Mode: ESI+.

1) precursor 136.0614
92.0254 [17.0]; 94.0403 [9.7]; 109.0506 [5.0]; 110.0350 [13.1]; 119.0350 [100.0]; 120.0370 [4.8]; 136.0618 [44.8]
Putatively Adenine (C5H5N5, [M+H]+): c1nc(N)c2nc[nH]c2n1. (Imidazopyrimidines). Elutes at 20 s.
Peaks:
94.0403 C4H4N3+ loss of CH2N2
109.0506 C4H5N4+ loss of HCN
119.0350 C5H3N4+ loss of NH3
136.0618 C5H6N5+ (precursor)

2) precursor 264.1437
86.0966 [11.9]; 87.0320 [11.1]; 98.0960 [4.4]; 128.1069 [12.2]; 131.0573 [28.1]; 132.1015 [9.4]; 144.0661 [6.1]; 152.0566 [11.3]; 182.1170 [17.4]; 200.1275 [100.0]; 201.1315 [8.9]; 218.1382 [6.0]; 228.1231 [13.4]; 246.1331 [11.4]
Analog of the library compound (CC(C)(C)C(N)C(=O)OCC(=O)C(O)C(O)C(O)CO); mass difference -30.0106, -CH2O. (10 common, 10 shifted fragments) Likely C11H21NO6, observed as [M+H]+. The formula is firmer than the structure. Elutes at 24 s.
Peaks:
86.0966 C5H12N+
98.0960 C6H12N+
128.1069 C7H14NO+
132.1015 C6H14NO2+
182.1170 C10H16NO2+ loss of CH6O4
200.1275 C10H18NO3+ loss of CH2O2 + H2O
218.1382 C10H20NO4+ loss of CH2O2
228.1231 C11H18NO4+ loss of 2 H2O
246.1331 C11H20NO5+ loss of H2O

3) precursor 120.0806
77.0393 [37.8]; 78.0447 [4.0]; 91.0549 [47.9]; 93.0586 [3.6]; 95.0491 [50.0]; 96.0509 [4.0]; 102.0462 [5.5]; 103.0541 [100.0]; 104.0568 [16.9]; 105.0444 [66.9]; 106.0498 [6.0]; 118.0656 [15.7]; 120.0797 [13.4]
Composition C8H10N+; not identified further. Elutes at 30 s.
Peaks:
77.0393 C6H5+ loss of C2H5N
91.0549 C7H7+ loss of CH3N
103.0541 C8H7+ loss of NH3

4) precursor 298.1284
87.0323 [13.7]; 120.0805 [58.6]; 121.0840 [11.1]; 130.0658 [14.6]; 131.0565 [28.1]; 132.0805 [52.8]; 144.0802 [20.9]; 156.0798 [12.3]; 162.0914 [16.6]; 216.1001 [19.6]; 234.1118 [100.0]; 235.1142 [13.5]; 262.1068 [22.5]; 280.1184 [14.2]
Likely formula C14H19NO6 ([M+H]+, ion C14H20NO6+). Likely class: Carboxylic acids and derivatives. Elutes at 33 s.
Peaks:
130.0658 C9H8N+
132.0805 C9H10N+
144.0802 C10H10N+
156.0798 C11H10N+
162.0914 C10H12NO+
234.1118 C13H16NO3+ loss of CH2O2 + H2O
262.1068 C14H16NO4+ loss of 2 H2O
280.1184 C14H18NO5+ loss of H2O
Ranked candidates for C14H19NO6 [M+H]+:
0.28 O=C(O)C(Cc1ccccc1)NCC1(O)OCC(O)C1O
0.05 O=CC(NC(Cc1ccccc1)C(=O)O)C(O)C(O)CO (in silico)
0.03 O=C(O)C(Cc1ccccc1)N=CC(O)C(O)C(O)CO (in silico)
0.64 not listed

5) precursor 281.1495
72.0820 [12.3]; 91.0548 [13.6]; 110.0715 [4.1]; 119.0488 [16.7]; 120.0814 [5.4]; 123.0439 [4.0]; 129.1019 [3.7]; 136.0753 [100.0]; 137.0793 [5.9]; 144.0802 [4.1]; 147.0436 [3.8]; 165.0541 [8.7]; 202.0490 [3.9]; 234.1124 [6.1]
Likely formula C14H20N2O4 ([M+H]+, ion C14H21N2O4+). Likely class: Carboxylic acids and derivatives. Elutes at 37 s.
Peaks:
91.0548 C7H7+
119.0488 C8H7O+
136.0753 C8H10NO+
144.0802 C10H10N+
165.0541 C9H9O3+
234.1124 C13H16NO3+ loss of CH5NO
Ranked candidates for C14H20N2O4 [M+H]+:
0.11 CCCC(N)C(=O)NC(Cc1ccc(O)cc1)C(=O)O
0.05 Tyrosyl-Valine, CC(C)C(NC(=O)C(N)Cc1ccc(O)cc1)C(=O)O
0.03 CCC(CN)C(=O)NC(Cc1ccc(O)cc1)C(=O)O
0.81 not listed

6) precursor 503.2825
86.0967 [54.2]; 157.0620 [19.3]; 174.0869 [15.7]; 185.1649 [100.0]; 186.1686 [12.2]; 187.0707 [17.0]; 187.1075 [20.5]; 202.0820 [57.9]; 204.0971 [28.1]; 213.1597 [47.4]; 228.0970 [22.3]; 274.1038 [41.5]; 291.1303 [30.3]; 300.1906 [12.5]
Likely formula C21H38N6O8 ([M+H]+, ion C21H39N6O8+). Elutes at 37 s.
Peaks:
86.0967 C5H12N+
174.0869 C6H12N3O3+
185.1649 C10H21N2O+
187.0707 C7H11N2O4+
187.1075 C8H15N2O3+
202.0820 C7H12N3O4+
204.0971 C7H14N3O4+
213.1597 C11H21N2O2+
228.0970 C9H14N3O4+
274.1038 C10H16N3O6+
291.1303 C10H19N4O6+
300.1906 C14H26N3O4+

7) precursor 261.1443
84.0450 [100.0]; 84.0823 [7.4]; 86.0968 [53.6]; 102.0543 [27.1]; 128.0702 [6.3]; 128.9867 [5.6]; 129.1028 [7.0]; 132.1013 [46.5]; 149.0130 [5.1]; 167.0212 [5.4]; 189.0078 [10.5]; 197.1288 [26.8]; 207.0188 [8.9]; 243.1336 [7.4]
Likely formula C11H20N2O5 ([M+H]+, ion C11H21N2O5+). Likely class: Carboxylic acids and derivatives. Elutes at 41 s.
Peaks:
84.0450 C4H6NO+
86.0968 C5H12N+
102.0543 C4H8NO2+
128.0702 C6H10NO2+
129.1028 C6H13N2O+
132.1013 C6H14NO2+
197.1288 C10H17N2O2+ loss of CH2O2 + H2O
243.1336 C11H19N2O4+ loss of H2O
Ranked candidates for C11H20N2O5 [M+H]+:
0.50 Glu-Leu, CC(C)CC(NC(=O)C(N)CCC(=O)O)C(=O)O
0.04 glutamylisoleucine, CCC(C)C(NC(=O)C(N)CCC(=O)O)C(=O)O
0.46 not listed

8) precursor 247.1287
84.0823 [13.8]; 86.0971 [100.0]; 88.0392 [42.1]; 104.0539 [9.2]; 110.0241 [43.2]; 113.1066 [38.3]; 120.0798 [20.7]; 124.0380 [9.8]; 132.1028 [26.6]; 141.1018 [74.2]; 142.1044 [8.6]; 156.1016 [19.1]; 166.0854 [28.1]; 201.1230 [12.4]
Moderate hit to aspartylleucine, CC(C)CC(NC(=O)C(N)CC(=O)O)C(=O)O; C10H18N2O5 as [M+H]+. The formula is firmer than the structure. (Carboxylic acids and derivatives). Elutes at 41 s.
Peaks:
86.0971 C5H12N+
88.0392 C3H6NO2+
110.0241 C5H4NO2+
113.1066 C6H13N2+
141.1018 C7H13N2O+
156.1016 C8H14NO2+ loss of C2H5NO3
166.0854 C9H12NO2+ loss of CH7NO3
201.1230 C9H17N2O3+ loss of CH2O2

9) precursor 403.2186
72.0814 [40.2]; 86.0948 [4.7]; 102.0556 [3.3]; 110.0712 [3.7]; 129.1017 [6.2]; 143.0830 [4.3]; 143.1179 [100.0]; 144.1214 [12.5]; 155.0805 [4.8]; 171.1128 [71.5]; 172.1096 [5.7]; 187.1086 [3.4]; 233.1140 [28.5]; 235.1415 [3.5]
Likely formula C17H30N4O7 ([M+H]+, ion C17H31N4O7+). Elutes at 44 s.
Peaks:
72.0814 C4H10N+
129.1017 C6H13N2O+
143.1179 C7H15N2O+
155.0805 C7H11N2O2+
171.1128 C8H15N2O2+
233.1140 C9H17N2O5+

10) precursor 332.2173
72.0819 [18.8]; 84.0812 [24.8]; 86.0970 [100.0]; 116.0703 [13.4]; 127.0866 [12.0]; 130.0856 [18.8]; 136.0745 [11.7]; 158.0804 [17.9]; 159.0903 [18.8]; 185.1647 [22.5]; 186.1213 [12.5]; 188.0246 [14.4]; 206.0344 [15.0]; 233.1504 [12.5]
Composition C15H30N3O5+; not identified further. Elutes at 52 s.
Peaks:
84.0812 C5H10N+
86.0970 C5H12N+
116.0703 C5H10NO2+
127.0866 C6H11N2O+
130.0856 C6H12NO2+
158.0804 C7H12NO3+
185.1647 C10H21N2O+
233.1504 C10H21N2O4+ loss of C5H9NO
Ranked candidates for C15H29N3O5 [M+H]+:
0.10 Ile-Ser-Ile, CCC(C)C(N)C(=O)NC(CO)C(=O)NC(C(=O)O)C(C)CC
0.09 Leu-Ser-Ile, CCC(C)C(NC(=O)C(CO)NC(=O)C(N)CC(C)C)C(=O)O
0.08 Leu-Val-Thr, CC(C)CC(N)C(=O)NC(C(=O)NC(C(=O)O)C(C)O)C(C)C
0.06 Leu-Ile-Ser, CCC(C)C(NC(=O)C(N)CC(C)C)C(=O)NC(CO)C(=O)O
0.04 Ile-Val-Thr, CCC(C)C(N)C(=O)NC(C(=O)NC(C(=O)O)C(C)O)C(C)C
0.63 not listed

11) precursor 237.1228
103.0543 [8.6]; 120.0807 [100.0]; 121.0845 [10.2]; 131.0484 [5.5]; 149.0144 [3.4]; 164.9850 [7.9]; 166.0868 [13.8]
Likely formula C12H16N2O3 ([M+H]+, ion C12H17N2O3+). Likely class: Carboxylic acids and derivatives. Elutes at 56 s.
Peaks:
103.0543 C8H7+
131.0484 C9H7O+
166.0868 C9H12NO2+ loss of C3H5NO
Ranked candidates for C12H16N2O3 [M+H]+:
0.14 2-(ethylcarbamoylamino)-3-phenylpropanoic acid, CCNC(=O)NC(Cc1ccccc1)C(=O)O
0.11 Ala-phe, CC(N)C(=O)NC(Cc1ccccc1)C(=O)O
0.05 beta-Ala-Phe, NCCC(=O)NC(Cc1ccccc1)C(=O)O
0.70 not listed

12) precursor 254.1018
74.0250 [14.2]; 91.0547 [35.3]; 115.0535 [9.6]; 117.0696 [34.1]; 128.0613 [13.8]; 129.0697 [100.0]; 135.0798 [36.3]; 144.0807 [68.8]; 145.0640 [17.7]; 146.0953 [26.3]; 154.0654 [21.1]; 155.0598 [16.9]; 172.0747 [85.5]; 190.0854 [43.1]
Likely formula C12H15NO5 ([M+H]+, ion C12H16NO5+). Elutes at 61 s.
Peaks:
91.0547 C7H7+
115.0535 C9H7+
117.0696 C9H9+
128.0613 C10H8+•
129.0697 C10H9+
135.0798 C9H11O+
144.0807 C10H10N+
145.0640 C10H9O+
146.0953 C10H12N+
154.0654 C11H8N+
172.0747 C11H10NO+ loss of CH6O4
190.0854 C11H12NO2+ loss of CH2O2 + H2O
Ranked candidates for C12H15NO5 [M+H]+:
0.30 4-amino-2-benzyl-2-hydroxypentanedioic acid, NC(CC(O)(Cc1ccccc1)C(=O)O)C(=O)O
0.04 NC(C(=O)O)C(O)C(Cc1ccccc1)C(=O)O (in silico)
0.04 3-amino-2-hydroxy-2-(2-phenylethyl)butanedioic acid, NC(C(=O)O)C(O)(CCc1ccccc1)C(=O)O
0.62 not listed

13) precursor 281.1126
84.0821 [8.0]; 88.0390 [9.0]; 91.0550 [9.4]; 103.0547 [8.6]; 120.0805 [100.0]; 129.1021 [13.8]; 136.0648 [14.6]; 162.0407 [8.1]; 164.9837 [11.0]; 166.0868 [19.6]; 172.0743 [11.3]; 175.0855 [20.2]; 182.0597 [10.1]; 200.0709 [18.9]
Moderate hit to Asp-Phe, c1ccccc1CC(N=C(O)C(N)CC(=O)O)C(=O)O; C13H16N2O5 as [M+H]+. The formula is firmer than the structure. Compound class: Organic acids and derivatives / Carboxylic acids and derivatives. Elutes at 61 s.
Peaks:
88.0390 C3H6NO2+
91.0550 C7H7+
103.0547 C8H7+
166.0868 C9H12NO2+
175.0855 C10H11N2O+
182.0597 C12H8NO+ loss of CH9NO4
200.0709 C12H10NO2+ loss of CH7NO3

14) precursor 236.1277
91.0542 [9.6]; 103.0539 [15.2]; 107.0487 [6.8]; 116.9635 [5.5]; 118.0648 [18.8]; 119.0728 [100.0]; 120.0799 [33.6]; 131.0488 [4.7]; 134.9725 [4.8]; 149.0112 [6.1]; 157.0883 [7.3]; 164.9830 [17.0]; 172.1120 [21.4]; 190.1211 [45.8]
Likely formula C13H17NO3 ([M+H]+, ion C13H18NO3+). Likely class: Carboxylic acids and derivatives. Elutes at 63 s.
Peaks:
91.0542 C7H7+
103.0539 C8H7+
107.0487 C7H7O+
118.0648 C8H8N+
119.0728 C8H9N+•
131.0488 C9H7O+
172.1120 C12H14N+ loss of CH2O2 + H2O
Ranked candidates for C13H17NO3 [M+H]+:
0.17 CC(=O)C(C)NC(Cc1ccccc1)C(=O)O (in silico)
0.83 not listed

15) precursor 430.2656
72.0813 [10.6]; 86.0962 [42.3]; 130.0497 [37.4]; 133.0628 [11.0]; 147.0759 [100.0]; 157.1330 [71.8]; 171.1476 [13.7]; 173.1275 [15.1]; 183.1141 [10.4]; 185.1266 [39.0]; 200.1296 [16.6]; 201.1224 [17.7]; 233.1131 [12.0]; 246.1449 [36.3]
Likely formula C19H35N5O6 ([M+H]+, ion C19H36N5O6+). Likely class: Polypeptides. Elutes at 71 s.
Peaks:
72.0813 C4H10N+
86.0962 C5H12N+
130.0497 C5H8NO3+
133.0628 C7H7N3+•
147.0759 C5H11N2O3+
157.1330 C8H17N2O+
173.1275 C8H17N2O2+
200.1296 C13H16N2+•
201.1224 C9H17N2O3+
233.1131 C9H17N2O5+
246.1449 C10H20N3O4+
Ranked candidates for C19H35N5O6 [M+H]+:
0.06 CCC(C)C(NC(=O)C(C)N)C(=O)NC(C(=O)NC(CCC(N)=O)C(=O)O)C(C)C (in silico)
0.04 CC(C)CC(NC(=O)C(C)N)C(=O)NC(C(=O)NC(CCC(N)=O)C(=O)O)C(C)C (in silico)
0.90 not listed

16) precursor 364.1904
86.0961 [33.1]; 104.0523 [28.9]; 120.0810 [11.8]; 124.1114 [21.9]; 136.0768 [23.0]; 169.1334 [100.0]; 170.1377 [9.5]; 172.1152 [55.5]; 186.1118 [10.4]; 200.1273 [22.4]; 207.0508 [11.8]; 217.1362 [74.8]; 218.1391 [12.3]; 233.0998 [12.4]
Likely formula C15H29N3O5S ([M+H]+, ion C15H30N3O5S+). Elutes at 79 s.
Peaks:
86.0961 C5H12N+
104.0523 C4H10NS+
124.1114 C8H14N+
169.1334 C9H17N2O+
172.1152 C9H18NS+
186.1118 C9H16NO3+
200.1273 C10H18NO3+
217.1362 C10H21N2OS+
233.0998 C14H17OS+
Ranked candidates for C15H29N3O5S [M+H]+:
0.06 Leu-Met-Thr, CSCCC(NC(=O)C(N)CC(C)C)C(=O)NC(C(=O)O)C(C)O
0.04 Ile-Met-Thr, CCC(C)C(N)C(=O)NC(CCSC)C(=O)NC(C(=O)O)C(C)O
0.90 not listed

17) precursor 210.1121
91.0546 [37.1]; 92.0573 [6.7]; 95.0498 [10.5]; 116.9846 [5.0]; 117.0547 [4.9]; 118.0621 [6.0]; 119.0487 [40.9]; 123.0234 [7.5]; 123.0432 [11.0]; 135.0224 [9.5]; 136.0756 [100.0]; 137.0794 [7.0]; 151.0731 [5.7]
Tyrosine ethyl ester, CCOC(=O)C(N)Cc1ccc(O)cc1; C11H15NO3, [M+H]+. No standard was run. Likely class: Carboxylic acids and derivatives. Elutes at 86 s.
Peaks:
91.0546 C7H7+ benzyl/tropylium
95.0498 C6H7O+ (*c1ccc(O)cc1)
117.0547 C5H9O3+ loss of C6H7N
119.0487 C8H7O+ loss of C3H9NO2
123.0432 C7H7O2+ loss of C4H9NO
136.0756 C8H10NO+ tyrosine immonium
Ranked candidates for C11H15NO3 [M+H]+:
0.93 Tyrosine ethyl ester, CCOC(=O)C(N)Cc1ccc(O)cc1
0.07 not listed

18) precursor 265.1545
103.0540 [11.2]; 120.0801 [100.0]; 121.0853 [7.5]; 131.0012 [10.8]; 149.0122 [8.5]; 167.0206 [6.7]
Likely formula C14H20N2O3 ([M+H]+, ion C14H21N2O3+). Likely class: Carboxylic acids and derivatives. Elutes at 92 s.
Peaks:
103.0540 C8H7+

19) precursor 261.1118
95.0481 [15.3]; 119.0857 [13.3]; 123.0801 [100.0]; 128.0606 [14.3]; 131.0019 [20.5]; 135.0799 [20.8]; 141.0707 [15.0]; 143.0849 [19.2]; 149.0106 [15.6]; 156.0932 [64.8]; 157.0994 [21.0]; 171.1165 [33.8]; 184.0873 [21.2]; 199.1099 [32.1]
Composition C15H17O4+; not identified further. Elutes at 106 s.
Peaks:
95.0481 C6H7O+
119.0857 C9H11+
123.0801 C8H11O+
135.0799 C9H11O+
141.0707 C11H9+
143.0849 C11H11+
156.0932 C12H12+•
171.1165 C13H15+ loss of C2H2O4
184.0873 C13H12O+•

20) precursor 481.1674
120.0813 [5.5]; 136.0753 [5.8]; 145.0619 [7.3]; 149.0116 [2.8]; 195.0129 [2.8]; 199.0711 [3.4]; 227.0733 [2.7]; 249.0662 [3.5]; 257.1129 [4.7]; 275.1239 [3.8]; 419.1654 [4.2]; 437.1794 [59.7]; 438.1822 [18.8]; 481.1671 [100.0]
Likely formula C21H30O11 ([M+Na]+, ion C21H30NaO11+). Elutes at 108 s.
Peaks:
145.0619 C8H10NaO+
195.0129 C5H7O8+
275.1239 C14H20NaO4+
419.1654 C20H28NaO8+ loss of CH2O3
437.1794 C20H30NaO9+ loss of CO2
481.1671 C21H30NaO11+ (precursor)

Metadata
Source given for the study: food metagenome
Instrument: maXis
Study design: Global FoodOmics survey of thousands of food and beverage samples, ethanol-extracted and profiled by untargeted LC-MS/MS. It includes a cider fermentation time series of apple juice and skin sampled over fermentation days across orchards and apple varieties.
This injection: latitude and longitude as deposited: 33.07 N, 116.59 W; time: day 15 of fermentation; extract: methanol; strain: apple variety Ribston Pippen; material: supernatant from fermenting juice; method: C18 reverse phase, positive ESI, maXis Impact HD
Dataset: GFOP - Food - Plate1-26;28
Tags: Food, Global FoodOmics, GFOP, Beverage
